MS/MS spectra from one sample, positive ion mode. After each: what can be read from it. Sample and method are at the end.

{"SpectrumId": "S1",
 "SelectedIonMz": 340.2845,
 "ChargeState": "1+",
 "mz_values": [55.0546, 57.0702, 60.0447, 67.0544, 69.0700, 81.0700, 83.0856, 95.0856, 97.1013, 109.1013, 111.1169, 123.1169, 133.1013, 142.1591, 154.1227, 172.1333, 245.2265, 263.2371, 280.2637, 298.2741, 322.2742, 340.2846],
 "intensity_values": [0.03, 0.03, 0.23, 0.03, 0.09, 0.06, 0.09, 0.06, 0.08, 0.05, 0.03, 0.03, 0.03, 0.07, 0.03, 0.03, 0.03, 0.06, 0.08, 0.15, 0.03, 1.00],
 "label": ["C4H7+", "C4H9+", "C2H6NO+", "C5H7+", "C5H9+", "C6H9+", "C6H11+", "C7H11+", "C7H13+", "C8H13+", "C8H15+", "C9H15+", "C10H13+", "C9H20N+", "C9H16NO+", "C9H18NO2+", "C18H29+ (loss of C2H9NO3)", "C18H31O+ (loss of C2H7NO2)", "C18H34NO+ (loss of C2H4O2)", "C18H36NO2+ (loss of C2H2O)", "C20H36NO2+ (loss of H2O)", "C20H38NO3+ precursor"]}
Assignment: C20H38NO3+; most likely C20H37NO3 as [M+H]+. No structure assigned. Estimated probability 0.80. Elutes at 7.4 min.

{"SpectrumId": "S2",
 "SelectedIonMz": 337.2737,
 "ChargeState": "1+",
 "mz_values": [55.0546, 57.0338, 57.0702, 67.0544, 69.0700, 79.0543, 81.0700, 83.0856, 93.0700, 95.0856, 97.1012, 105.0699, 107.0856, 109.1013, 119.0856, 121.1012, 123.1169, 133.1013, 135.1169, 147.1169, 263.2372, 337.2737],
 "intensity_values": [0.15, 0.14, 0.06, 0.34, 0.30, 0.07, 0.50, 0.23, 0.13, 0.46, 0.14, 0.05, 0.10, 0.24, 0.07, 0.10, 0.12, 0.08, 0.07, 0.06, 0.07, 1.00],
 "label": ["C4H7+", "C3H5O+", "C4H9+", "C5H7+", "C5H9+", "C6H7+", "C6H9+", "C6H11+", "C7H9+", "C7H11+", "C7H13+", "C8H9+", "C8H11+", "C8H13+", "C9H11+", "C9H13+", "C9H15+", "C10H13+", "C10H15+", "C11H15+", "C18H31O+ (loss of C3H6O2)", "C21H37O3+ precursor"]}
Assignment: The ion is C21H37O3+. Estimated probability 1.00. Elutes at 7.5 min.

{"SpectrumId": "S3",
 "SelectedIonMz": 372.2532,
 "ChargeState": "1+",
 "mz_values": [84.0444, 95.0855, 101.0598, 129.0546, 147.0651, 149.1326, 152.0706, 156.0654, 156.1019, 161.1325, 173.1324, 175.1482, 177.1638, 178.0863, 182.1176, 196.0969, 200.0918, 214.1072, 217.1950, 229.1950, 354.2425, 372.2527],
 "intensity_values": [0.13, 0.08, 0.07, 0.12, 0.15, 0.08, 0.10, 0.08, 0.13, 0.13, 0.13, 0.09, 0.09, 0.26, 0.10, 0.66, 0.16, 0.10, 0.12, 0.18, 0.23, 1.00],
 "label": ["C4H6NO+", "C7H11+", "C5H9O2+", "C6H9O3+", "", "C11H17+", "C8H10NO2+", "C7H10NO3+", "C8H14NO2+", "C12H17+", "C13H17+", "C13H19+", "C13H21+", "C10H12NO2+", "C10H16NO2+", "C10H14NO3+", "", "", "C16H25+", "C17H25+", "C23H32NO2+ (loss of H2O)", "C23H34NO3+ precursor"]}
Assignment: C23H34NO3+; most likely C23H33NO3 as [M+H]+. No structure assigned. Estimated probability 0.86. Elutes at 7.3 min.

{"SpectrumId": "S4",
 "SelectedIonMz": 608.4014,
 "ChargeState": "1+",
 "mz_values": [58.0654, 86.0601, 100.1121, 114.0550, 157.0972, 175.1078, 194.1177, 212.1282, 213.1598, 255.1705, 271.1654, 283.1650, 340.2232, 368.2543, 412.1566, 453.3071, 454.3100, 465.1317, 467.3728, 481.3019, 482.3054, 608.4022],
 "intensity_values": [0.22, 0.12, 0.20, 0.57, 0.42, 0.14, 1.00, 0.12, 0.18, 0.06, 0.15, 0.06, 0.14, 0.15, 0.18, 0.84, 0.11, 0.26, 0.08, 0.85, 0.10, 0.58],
 "label": ["C3H8N+", "C4H8NO+", "", "C5H8NO2+", "C7H13N2O2+", "C7H15N2O3+", "C11H16NO2+", "C11H18NO3+", "C11H21N2O2+", "C13H23N2O3+", "C13H23N2O4+", "C14H23N2O4+", "C17H30N3O4+", "C19H34N3O4+", "", "C23H41N4O5+", "", "", "", "C24H41N4O6+", "", "C31H54N5O7+ precursor"]}
Assignment: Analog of 3-L-Valinedestruxin B (CCC(C)C1NC(=O)C2CCCN2C(=O)C(CC(C)C)OC(=O)CCNC(=O)C(C)N(C)C(=O)C(C(C)C)NC1=O); mass difference +28.0313, +C2H4. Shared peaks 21, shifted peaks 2. Formula C31H53N5O7, [M+H]+. The scaffold is a hypothesis. Elutes at 7.5 min.

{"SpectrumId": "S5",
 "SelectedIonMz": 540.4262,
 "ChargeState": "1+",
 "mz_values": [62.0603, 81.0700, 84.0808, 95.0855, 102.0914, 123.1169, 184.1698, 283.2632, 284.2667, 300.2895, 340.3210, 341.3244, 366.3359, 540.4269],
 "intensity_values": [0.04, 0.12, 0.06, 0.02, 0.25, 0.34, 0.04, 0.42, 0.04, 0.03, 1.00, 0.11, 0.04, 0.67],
 "label": ["", "C6H9+", "C5H10N+", "", "C5H12NO+", "C9H15+", "", "C18H35O2+", "", "", "C21H42NO2+", "", "C23H44NO2+", "C31H58NO6+ precursor"]}
Assignment: C31H58NO6+; most likely C31H57NO6 as [M+H]+. No structure assigned. Estimated probability 0.95. Elutes at 7.5 min.
Chance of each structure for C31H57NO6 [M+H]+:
  CCCCCCCCCCCCCCCC(=O)OCCN1C(C)(C)CC(OC(=O)CCC(=O)O)CC1(C)C (in silico) 0.23
  not listed 0.77

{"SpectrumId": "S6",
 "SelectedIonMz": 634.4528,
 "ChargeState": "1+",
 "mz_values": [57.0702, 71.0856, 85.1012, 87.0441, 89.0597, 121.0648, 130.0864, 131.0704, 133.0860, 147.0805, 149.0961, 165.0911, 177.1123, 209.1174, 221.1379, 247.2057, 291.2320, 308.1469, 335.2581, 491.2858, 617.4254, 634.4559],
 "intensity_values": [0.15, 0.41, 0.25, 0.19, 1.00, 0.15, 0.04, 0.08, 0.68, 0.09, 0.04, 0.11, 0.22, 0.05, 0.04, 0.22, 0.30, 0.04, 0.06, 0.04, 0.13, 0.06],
 "label": ["C4H9+ (*CCCC)", "C5H11+ (*CCCCC)", "C6H13+ (*CCCCCC)", "C4H7O2+", "C4H9O2+ (*CCOCCO)", "C8H9O+", "", "C6H11O3+", "C6H13O3+ (*CCOCCOCCO)", "C10H11O+", "C10H13O+", "C10H13O2+", "C8H17O4+ (*CCOCCOCCOCCO)", "C12H17O3+", "C10H21O5+ (*CCOCCOCCOCCOCCO)", "C17H27O+ (*CCOc1ccc(CCCCCCCCC)cc1)", "C19H31O2+ (*CCOCCOc1ccc(CCCCCCCCC)cc1)", "", "C21H35O3+ (*CCOCCOCCOc1ccc(CCCCCCCCC)cc1)", "C24H43O10+ (*c1ccc(OCCOCCOCCOCCOCCOCCOCCOCCOCCO)cc1)", "C33H61O10+ (loss of NH3)", "C33H64NO10+ precursor"]}
Assignment: Nonoxynol-9, C33H60O10, [M+NH4]+, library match (level 2). SMILES CCCCCCCCCc1ccc(OCCOCCOCCOCCOCCOCCOCCOCCOCCO)cc1 A positional isomer or stereoisomer could give the same spectrum. Elutes at 7.0 min.

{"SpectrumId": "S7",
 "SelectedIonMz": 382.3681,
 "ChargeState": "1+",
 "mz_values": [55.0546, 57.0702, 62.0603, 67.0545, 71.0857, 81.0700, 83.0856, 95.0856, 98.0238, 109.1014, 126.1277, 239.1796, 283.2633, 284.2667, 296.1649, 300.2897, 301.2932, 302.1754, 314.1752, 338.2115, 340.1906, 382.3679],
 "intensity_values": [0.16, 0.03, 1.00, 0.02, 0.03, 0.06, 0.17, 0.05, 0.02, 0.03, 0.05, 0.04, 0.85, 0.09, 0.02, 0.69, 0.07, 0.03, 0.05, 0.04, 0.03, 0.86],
 "label": ["C4H7+", "", "C2H8NO+", "", "", "C6H9+", "C6H11+", "C7H11+", "", "", "C8H16N+", "", "C18H35O2+ (loss of C6H13N)", "", "", "C18H38NO2+ (loss of C6H10)", "", "", "", "", "", "C24H48NO2+ precursor"]}
Assignment: N-acylethanolamine; NAE 22:1; C24H47NO2; [M+H]+. Double-bond position and branching are not determined. Elutes at 7.5 min.

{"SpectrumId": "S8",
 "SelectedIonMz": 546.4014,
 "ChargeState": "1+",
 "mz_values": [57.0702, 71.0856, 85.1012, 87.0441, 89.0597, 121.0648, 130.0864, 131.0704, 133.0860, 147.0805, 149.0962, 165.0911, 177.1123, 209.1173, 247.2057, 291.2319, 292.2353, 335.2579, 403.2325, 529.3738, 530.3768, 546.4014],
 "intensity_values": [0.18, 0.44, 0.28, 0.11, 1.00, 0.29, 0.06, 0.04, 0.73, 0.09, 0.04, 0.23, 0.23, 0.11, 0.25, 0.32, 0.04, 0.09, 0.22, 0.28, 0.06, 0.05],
 "label": ["C4H9+", "C5H11+", "C6H13+", "C4H7O2+", "", "C8H9O+", "", "", "", "C10H11O+", "", "C10H13O2+", "", "C12H17O3+", "C17H27O+", "C19H31O2+", "", "", "C20H35O8+", "C29H53O8+ (loss of NH3)", "", "C29H56NO8+ precursor"]}
Assignment: The ion is C29H56NO8+. Likely class: Benzene and substituted derivatives. Estimated probability 1.00. Elutes at 7.1 min.

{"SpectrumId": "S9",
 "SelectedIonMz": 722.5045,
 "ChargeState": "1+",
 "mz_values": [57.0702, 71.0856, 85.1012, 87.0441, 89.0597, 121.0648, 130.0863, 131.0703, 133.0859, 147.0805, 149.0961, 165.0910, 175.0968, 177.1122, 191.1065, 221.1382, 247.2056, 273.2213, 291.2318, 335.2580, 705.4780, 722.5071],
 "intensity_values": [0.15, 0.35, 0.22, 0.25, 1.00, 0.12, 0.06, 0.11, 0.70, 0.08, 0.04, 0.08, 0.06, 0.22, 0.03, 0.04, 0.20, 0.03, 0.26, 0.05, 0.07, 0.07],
 "label": ["C4H9+", "C5H11+", "C6H13+", "C4H7O2+", "C4H9O2+", "C8H9O+", "", "C6H11O3+", "C6H13O3+", "C10H11O+", "C10H13O+", "C10H13O2+", "C8H15O4+", "C8H17O4+", "", "C10H21O5+", "C17H27O+", "", "C19H31O2+", "C21H35O3+", "C37H69O12+ (loss of NH3)", "C37H72NO12+ precursor"]}
Assignment: The ion is C37H72NO12+. Likely class: Phenol ethers. Estimated probability 0.98. Elutes at 7.0 min.

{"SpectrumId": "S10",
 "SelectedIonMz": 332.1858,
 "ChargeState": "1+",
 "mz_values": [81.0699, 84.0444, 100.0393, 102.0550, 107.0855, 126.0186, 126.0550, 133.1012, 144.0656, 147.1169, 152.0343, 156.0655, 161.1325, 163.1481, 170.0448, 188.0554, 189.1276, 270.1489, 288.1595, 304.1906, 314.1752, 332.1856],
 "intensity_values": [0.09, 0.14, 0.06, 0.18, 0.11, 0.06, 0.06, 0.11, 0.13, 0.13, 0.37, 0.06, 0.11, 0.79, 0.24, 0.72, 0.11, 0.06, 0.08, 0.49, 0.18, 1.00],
 "label": ["C6H9+", "C4H6NO+", "C4H6NO2+", "C4H8NO2+", "C8H11+", "C5H4NO3+", "C6H8NO2+", "C10H13+", "C6H10NO3+", "C11H15+", "C7H6NO3+", "C7H10NO3+", "C12H17+", "C12H19+", "C7H8NO4+", "", "C13H17O+", "C17H20NO2+ (loss of C2H6O2)", "C17H22NO3+ (loss of C2H4O)", "C18H26NO3+ (loss of CO)", "C19H24NO3+ (loss of H2O)", "C19H26NO4+ precursor"]}
Assignment: The ion is C19H26NO4+. Estimated probability 1.00. Elutes at 7.3 min.

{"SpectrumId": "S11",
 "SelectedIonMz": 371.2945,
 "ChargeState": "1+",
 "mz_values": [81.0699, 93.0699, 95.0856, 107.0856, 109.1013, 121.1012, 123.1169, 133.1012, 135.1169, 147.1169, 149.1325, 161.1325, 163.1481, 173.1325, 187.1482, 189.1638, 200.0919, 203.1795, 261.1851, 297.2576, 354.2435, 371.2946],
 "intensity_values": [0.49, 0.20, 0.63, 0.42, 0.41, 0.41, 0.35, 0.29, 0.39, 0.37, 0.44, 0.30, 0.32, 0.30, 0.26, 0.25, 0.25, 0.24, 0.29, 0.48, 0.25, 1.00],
 "label": ["C6H9+", "C7H9+", "C7H11+", "C8H11+", "C8H13+", "C9H13+", "C9H15+", "C10H13+", "C10H15+", "C11H15+", "C11H17+", "C12H17+", "C12H19+", "C13H17+", "C14H19+", "C14H21+", "", "C15H23+", "C17H25O2+", "C22H33+ (loss of C3H6O2)", "", "C25H39O2+ precursor"]}
Assignment: The ion is C25H39O2+. Estimated probability 1.00. Elutes at 7.4 min.

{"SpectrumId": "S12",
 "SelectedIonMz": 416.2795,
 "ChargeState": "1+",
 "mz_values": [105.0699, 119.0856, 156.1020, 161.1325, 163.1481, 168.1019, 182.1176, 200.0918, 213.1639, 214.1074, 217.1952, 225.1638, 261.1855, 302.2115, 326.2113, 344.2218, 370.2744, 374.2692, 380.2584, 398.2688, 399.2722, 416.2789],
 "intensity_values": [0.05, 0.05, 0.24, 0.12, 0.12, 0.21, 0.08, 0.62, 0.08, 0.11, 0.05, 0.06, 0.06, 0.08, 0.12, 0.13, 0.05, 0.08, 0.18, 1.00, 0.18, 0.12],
 "label": ["C8H9+", "C9H11+", "C8H14NO2+", "C12H17+", "C12H19+", "C9H14NO2+", "C10H16NO2+", "C9H14NO4+", "C16H21+", "C10H16NO4+", "C16H25+", "C17H21+", "C17H25O2+", "C19H28NO2+", "C21H28NO2+ (loss of C4H10O2)", "C21H30NO3+ (loss of C4H8O)", "C24H36NO2+ (loss of CH2O2)", "C23H36NO3+ (loss of C2H2O)", "C25H34NO2+ (loss of 2 H2O)", "C25H36NO3+ (loss of H2O)", "", "C25H38NO4+ precursor"]}
Assignment: Level 3: related to the [M+H]+ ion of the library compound, CCC(C)c1c(O)c(C(=O)C2C3C(C)CC(C)CC3C=CC2C2(C)OC2C)c(O)n1C, with -CH2 (-14.0157 Da). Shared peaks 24, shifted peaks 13. Ion C25H38NO4+, neutral C25H37NO4. Probably one CH2 fewer (demethylated form or lower homolog); the site is not known. Treat the relationship as a lead only. Elutes at 7.2 min.

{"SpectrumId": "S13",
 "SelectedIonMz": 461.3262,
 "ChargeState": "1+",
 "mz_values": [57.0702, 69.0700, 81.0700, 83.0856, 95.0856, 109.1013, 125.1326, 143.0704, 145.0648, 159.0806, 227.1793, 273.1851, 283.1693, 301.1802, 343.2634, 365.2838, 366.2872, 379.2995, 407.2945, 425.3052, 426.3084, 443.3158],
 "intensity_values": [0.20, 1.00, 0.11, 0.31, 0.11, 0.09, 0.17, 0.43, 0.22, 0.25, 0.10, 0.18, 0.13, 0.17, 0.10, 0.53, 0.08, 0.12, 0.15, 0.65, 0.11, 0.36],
 "label": ["C4H9+", "C5H9+", "C6H9+", "C6H11+", "C7H11+", "C8H13+", "C9H17+", "C7H11O3+", "C10H9O+", "C11H11O+", "C17H23+", "C18H25O2+", "", "C19H25O3+", "C23H35O2+", "C26H37O+ (loss of C2H8O4)", "", "C27H39O+ (loss of CH6O4)", "C28H39O2+ (loss of 3 H2O)", "C28H41O3+ (loss of 2 H2O)", "", "C28H43O4+ (loss of H2O)"]}
Assignment: The ion is C28H45O5+. Estimated probability 0.99. Elutes at 7.5 min.

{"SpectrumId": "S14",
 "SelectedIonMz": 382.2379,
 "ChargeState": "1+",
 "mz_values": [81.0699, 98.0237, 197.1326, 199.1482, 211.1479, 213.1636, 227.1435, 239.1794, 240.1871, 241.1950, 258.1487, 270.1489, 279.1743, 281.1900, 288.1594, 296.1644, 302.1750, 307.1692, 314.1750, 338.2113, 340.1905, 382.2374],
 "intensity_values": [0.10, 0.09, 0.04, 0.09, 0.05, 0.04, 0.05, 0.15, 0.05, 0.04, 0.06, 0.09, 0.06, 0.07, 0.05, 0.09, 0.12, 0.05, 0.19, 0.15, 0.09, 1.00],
 "label": ["C6H9+", "C4H4NO2+", "C15H17+", "C15H19+", "C16H19+", "C16H21+", "C16H19O+", "C18H23+", "C18H24+•", "C18H25+", "C16H20NO2+", "C17H20NO2+", "C20H23O+", "C20H25O+", "C17H22NO3+ (loss of C7H10)", "C19H22NO2+ (loss of C5H10O)", "C18H24NO3+ (loss of C6H8)", "C21H23O2+ (loss of C3H9NO)", "C19H24NO3+ (loss of C5H8)", "C22H28NO2+ (loss of C2H4O)", "C21H26NO3+ (loss of C3H6)", "C24H32NO3+ precursor"]}
Assignment: The ion is C24H32NO3+. Estimated probability 1.00. Elutes at 7.3 min.

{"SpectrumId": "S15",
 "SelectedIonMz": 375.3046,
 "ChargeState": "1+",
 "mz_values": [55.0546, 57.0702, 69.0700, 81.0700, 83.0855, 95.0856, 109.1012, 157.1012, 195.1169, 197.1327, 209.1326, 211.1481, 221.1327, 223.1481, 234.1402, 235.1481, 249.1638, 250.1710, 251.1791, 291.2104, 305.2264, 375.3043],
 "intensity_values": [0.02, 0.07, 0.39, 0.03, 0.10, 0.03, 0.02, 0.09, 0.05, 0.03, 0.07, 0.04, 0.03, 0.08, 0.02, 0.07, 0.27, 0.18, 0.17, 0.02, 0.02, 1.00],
 "label": ["C4H7+", "C4H9+", "C5H9+", "C6H9+", "C6H11+", "C7H11+", "C8H13+", "C12H13+", "C15H15+", "C15H17+", "C16H17+", "C16H19+", "C17H17+", "C17H19+", "", "C18H19+", "C19H21+", "C19H22+•", "C19H23+", "C22H27+ (loss of C6H12)", "C23H29+ (loss of C5H10)", "C28H39+ precursor"]}
Assignment: The ion is C28H39+. Estimated probability 1.00. Elutes at 7.0 min.

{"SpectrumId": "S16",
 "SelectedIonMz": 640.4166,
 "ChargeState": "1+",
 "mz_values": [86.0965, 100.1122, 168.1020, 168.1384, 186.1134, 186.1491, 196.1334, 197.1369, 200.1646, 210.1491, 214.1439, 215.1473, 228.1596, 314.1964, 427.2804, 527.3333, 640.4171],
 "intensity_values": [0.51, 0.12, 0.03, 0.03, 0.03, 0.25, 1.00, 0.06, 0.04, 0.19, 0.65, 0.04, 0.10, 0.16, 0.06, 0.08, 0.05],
 "label": ["C5H12N+", "", "", "C10H18NO+", "", "C10H20NO2+", "C11H18NO2+", "", "", "", "C11H20NO3+", "", "", "C16H28NO5+", "C22H39N2O6+", "C27H47N2O8+", "C33H58N3O9+ precursor"]}
Assignment: Putatively Enniatin B (C33H57N3O9, [M+H]+): CC(C)C1OC(=O)C(C(C)C)N(C)C(=O)C(C(C)C)OC(=O)C(C(C)C)N(C)C(=O)C(C(C)C)OC(=O)C(C(C)C)N(C)C1=O. Elutes at 7.4 min.

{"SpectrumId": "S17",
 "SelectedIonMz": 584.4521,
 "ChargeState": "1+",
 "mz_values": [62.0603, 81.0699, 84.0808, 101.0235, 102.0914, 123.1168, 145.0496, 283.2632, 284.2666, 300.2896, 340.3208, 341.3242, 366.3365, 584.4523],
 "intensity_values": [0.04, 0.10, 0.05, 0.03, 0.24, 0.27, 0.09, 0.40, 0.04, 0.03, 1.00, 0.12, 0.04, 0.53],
 "label": ["", "C6H9+", "C5H10N+", "", "C5H12NO+", "C9H15+", "C6H9O4+", "C18H35O2+", "", "", "C21H42NO2+", "", "", "C33H62NO7+ precursor"]}
Assignment: C33H62NO7+; most likely C33H61NO7 as [M+H]+. No structure assigned. Estimated probability 0.93. Elutes at 7.3 min.
Chance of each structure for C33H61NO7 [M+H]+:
  CCCCCCCCCCCCCCCC(=O)OCCN1C(C)(C)CC(OC(=O)CCC(=O)OCCO)CC1(C)C (in silico) 0.19
  not listed 0.81

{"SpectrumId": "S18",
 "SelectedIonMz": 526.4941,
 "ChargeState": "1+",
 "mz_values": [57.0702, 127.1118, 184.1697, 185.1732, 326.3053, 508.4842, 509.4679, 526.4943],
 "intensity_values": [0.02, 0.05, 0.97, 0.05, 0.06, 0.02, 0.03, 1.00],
 "label": ["", "C8H15O+", "C11H22NO+", "", "C20H40NO2+", "", "", "C31H64N3O3+ precursor"]}
Assignment: C31H64N3O3+; most likely C31H63N3O3 as [M+H]+. No structure assigned. Estimated probability 0.70. Elutes at 7.2 min.
Chance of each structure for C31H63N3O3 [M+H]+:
  CCCCCCCC(=O)NCCCNCCCCNC(=O)CCCCCCCCCCCCCCCO (in silico) 0.06
  CCCCCCCCCCCCCC(O)CC(=O)NCCCCNCCCNC(=O)CCCCCCC (in silico) 0.04
  not listed 0.90

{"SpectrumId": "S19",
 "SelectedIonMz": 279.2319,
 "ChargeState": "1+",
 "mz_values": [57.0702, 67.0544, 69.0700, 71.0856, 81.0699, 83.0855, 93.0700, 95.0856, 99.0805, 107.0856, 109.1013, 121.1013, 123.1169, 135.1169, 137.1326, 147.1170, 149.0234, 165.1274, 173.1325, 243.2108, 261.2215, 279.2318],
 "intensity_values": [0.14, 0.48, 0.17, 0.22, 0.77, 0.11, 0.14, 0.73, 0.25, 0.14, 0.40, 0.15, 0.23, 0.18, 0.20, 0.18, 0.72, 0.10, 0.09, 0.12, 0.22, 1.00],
 "label": ["C4H9+", "C5H7+", "C5H9+", "C5H11+", "C6H9+", "C6H11+", "C7H9+", "C7H11+", "C6H11O+", "C8H11+", "C8H13+", "C9H13+", "C9H15+", "C10H15+", "C10H17+", "C11H15+", "", "C11H17O+", "", "C18H27+ (loss of 2 H2O)", "C18H29O+ (loss of H2O)", "C18H31O2+ precursor"]}
Assignment: The ion is C18H31O2+. Likely class: Fatty Acyls. Estimated probability 1.00. Elutes at 7.0 min.

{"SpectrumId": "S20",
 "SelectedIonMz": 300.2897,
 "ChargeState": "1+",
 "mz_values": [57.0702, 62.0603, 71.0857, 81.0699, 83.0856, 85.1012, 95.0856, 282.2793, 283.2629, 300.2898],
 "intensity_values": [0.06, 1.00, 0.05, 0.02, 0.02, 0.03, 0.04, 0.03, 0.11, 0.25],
 "label": ["C4H9+", "C2H8NO+", "C5H11+", "C6H9+", "C6H11+", "C6H13+", "C7H11+", "C18H36NO+ (loss of H2O)", "C18H35O2+ (loss of NH3)", "C18H38NO2+ precursor"]}
Assignment: Level 2: Palmitoylethanolamide | C18H37NO2 | [M+H]+ | CCCCCCCCCCCCCCCC(=O)NCCO The spectrum does not place double bonds or branches. Belongs to Organic acids and derivatives / Carboximidic acids and derivatives. Elutes at 7.4 min.

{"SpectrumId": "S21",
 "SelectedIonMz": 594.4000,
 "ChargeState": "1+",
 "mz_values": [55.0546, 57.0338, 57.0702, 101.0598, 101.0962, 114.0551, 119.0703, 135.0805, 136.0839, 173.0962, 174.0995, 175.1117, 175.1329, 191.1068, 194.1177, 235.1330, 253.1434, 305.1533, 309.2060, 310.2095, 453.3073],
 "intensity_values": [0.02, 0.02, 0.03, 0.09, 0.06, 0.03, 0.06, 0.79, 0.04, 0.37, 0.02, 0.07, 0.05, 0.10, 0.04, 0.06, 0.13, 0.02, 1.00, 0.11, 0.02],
 "label": ["", "", "", "C5H9O2+", "C6H13O+", "", "C5H11O3+", "C9H11O+", "", "C12H13O+", "", "C12H15O+", "C9H19O3+", "C12H15O2+", "C11H16NO2+", "C14H19O3+", "C14H21O4+", "", "C18H29O4+", "", ""]}
Assignment: C33H56NO8+; most likely C33H52O8 as [M+NH4]+. No structure assigned. Likely class: Benzene and substituted derivatives. Estimated probability 0.99. Elutes at 7.1 min.
Chance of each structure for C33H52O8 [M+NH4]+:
  CCCCOCCOCC(O)COc1ccc(C(C)(C)c2ccc(OCC(O)COCCOCCCC)cc2)cc1 (in silico) 0.21
  not listed 0.79

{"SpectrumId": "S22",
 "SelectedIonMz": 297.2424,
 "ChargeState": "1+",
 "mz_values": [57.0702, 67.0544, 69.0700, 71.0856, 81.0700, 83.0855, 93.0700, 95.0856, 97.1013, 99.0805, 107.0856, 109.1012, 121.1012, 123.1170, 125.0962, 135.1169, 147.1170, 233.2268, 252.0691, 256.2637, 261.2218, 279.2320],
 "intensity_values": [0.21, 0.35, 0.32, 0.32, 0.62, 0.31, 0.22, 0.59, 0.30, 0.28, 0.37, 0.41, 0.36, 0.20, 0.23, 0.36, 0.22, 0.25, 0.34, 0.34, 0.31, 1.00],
 "label": ["C4H9+", "C5H7+", "C5H9+", "C5H11+", "C6H9+", "C6H11+", "C7H9+", "C7H11+", "C7H13+", "C6H11O+", "C8H11+", "C8H13+", "C9H13+", "C9H15+", "C8H13O+", "C10H15+", "C11H15+", "C17H29+ (loss of CH2O2 + H2O)", "", "", "C18H29O+ (loss of 2 H2O)", "C18H31O2+ (loss of H2O)"]}
Assignment: The ion is C18H33O3+. Estimated probability 1.00. Elutes at 7.2 min.

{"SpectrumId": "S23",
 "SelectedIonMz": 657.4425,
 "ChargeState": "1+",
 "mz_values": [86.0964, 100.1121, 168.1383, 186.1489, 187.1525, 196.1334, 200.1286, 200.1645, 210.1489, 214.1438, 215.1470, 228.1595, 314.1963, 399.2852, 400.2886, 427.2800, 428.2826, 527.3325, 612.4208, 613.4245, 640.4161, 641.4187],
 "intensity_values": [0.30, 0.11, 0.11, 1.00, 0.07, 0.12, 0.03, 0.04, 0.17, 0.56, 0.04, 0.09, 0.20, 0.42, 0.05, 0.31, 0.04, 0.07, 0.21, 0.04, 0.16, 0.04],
 "label": ["C5H12N+", "C6H14N+", "C10H18NO+", "C10H20NO2+", "", "C11H18NO2+", "", "", "C12H20NO2+", "C11H20NO3+", "", "C12H22NO3+", "C16H28NO5+", "C21H39N2O5+", "", "C22H39N2O6+", "", "C27H47N2O8+", "C32H58N3O8+ (loss of CH3NO)", "", "C33H58N3O9+ (loss of NH3)", ""]}
Assignment: C33H61N4O9+; most likely C33H57N3O9 as [M+NH4]+. No structure assigned. Likely class: Peptidomimetics. Estimated probability 1.00. Elutes at 7.2 min.

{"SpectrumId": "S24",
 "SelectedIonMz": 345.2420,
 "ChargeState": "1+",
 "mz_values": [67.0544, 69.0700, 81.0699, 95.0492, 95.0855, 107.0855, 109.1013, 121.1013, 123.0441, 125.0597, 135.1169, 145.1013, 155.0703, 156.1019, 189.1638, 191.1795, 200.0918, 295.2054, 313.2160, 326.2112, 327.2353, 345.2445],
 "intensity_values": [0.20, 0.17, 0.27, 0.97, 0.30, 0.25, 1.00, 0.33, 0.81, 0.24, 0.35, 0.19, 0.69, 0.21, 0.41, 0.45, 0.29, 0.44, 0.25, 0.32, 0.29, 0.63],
 "label": ["C5H7+", "C5H9+", "C6H9+", "C6H7O+", "C7H11+", "C8H11+", "C8H13+", "C9H13+", "C7H7O2+", "C7H9O2+", "C10H15+", "C11H13+", "C8H11O3+", "", "C14H21+", "C14H23+", "", "C21H27O+ (loss of CH6O2)", "C21H29O2+ (loss of CH4O)", "", "", "C22H33O3+ precursor"]}
Assignment: The ion is C22H33O3+. Likely class: Prenol lipids. Possibly formed in the source. Estimated probability 1.00. Elutes at 7.3 min.

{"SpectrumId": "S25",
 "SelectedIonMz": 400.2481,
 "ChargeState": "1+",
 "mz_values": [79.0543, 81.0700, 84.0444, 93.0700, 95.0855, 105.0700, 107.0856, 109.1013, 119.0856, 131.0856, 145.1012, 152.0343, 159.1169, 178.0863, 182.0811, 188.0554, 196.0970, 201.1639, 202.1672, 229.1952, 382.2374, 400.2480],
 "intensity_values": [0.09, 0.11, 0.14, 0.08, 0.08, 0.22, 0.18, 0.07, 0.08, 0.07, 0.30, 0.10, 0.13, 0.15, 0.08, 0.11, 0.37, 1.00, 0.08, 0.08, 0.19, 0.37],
 "label": ["C6H7+", "C6H9+", "C4H6NO+", "C7H9+", "C7H11+", "C8H9+", "C8H11+", "C8H13+", "C9H11+", "C10H11+", "C11H13+", "C7H6NO3+", "C12H15+", "C10H12NO2+", "C9H12NO3+", "", "C10H14NO3+", "C15H21+", "", "", "C24H32NO3+ (loss of H2O)", "C24H34NO4+ precursor"]}
Assignment: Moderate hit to Altersetin, CC=CC=CC1C=CC2CC(C)CCC2C1(C)C(O)=C1C(=O)C(C(C)O)N=C1O; C24H33NO4 as [M+H]+. The formula is firmer than the structure. The spectrum does not separate it from CC=CC=CC1C=CC2CC(C)CCC2C1(C)C(=O)c1c(O)[nH]c(C(C)O)c1O. Elutes at 7.3 min.

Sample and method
Species: Alternaria
Instrument: Q Exactive
Time: 3 weeks
Material: fungal culture extract
Method: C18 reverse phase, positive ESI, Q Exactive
Extract: ethyl acetate
Project: Chemical and Genetic Fungal Diversity
Repository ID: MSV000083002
